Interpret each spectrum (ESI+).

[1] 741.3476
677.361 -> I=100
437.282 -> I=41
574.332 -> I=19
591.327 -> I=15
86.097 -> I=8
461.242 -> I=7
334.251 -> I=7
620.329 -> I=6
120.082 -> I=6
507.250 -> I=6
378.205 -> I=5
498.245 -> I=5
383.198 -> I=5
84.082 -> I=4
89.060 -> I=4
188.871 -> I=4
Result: Not annotated. It comes off at 313 s.

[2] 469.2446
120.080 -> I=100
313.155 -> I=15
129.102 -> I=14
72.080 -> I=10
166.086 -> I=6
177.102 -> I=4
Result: Ion C25H33N4O5+, likely [M+H]+ of C25H32N4O5; structure open. Class: Polypeptides. (p = 0.94). It comes off at 313 s.
Candidates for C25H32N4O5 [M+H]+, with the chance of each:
  CC(C)C(N)C(=O)NCC(=O)NC(Cc1ccccc1)C(=O)NC(Cc1ccccc1)C(=O)O 45%
  CCCC(N)C(=O)NCC(=O)NC(Cc1ccccc1)C(=O)NC(Cc1ccccc1)C(=O)O 9%
  none of these 46%
Fragment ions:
  72.080: C4H10N+
  120.080: C8H10N+
  129.102: C6H13N2O+
  166.086: C9H12NO2+
  177.102: C10H13N2O+
  313.155: C18H21N2O3+ (C7H12N2O2 lost)

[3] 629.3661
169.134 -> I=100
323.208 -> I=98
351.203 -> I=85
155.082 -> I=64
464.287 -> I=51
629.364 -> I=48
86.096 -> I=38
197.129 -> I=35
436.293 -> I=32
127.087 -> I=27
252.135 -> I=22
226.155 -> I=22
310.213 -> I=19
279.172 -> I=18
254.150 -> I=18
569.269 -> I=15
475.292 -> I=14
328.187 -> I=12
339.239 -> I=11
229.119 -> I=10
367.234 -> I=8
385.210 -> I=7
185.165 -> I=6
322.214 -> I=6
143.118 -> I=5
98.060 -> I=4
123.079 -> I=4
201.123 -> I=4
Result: Ion C32H49N6O7+, likely [M+H]+ of C32H48N6O7; structure open. Class: Polypeptides. (p = 0.98). It comes off at 315 s.
Fragment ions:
  86.096: C5H12N+
  98.060: C5H8NO+
  127.087: C6H11N2O+
  143.118: C7H15N2O+
  155.082: C7H11N2O2+
  169.134: C9H17N2O+
  185.165: C10H21N2O+
  197.129: C10H17N2O2+
  201.123: C9H17N2O3+
  226.155: C11H20N3O2+
  252.135: C12H18N3O3+
  254.150: C12H20N3O3+
  310.213: C16H28N3O3+
  323.208: C16H27N4O3+
  328.187: C15H26N3O5+
  351.203: C17H27N4O4+
  367.234: C18H31N4O4+
  436.293: C22H38N5O4+ (C10H11NO3 lost)
  464.287: C23H38N5O5+ (C9H11NO2 lost)
  475.292: C25H39N4O5+ (C7H10N2O2 lost)
  629.364: C32H49N6O7+ precursor

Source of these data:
Organism: Burkholderia
Acquired on: Orbitrap ID-X
Genotype: empty vector control
Extract: XAD resin
Method: Orbitrap ID-X LC-MS/MS
Project: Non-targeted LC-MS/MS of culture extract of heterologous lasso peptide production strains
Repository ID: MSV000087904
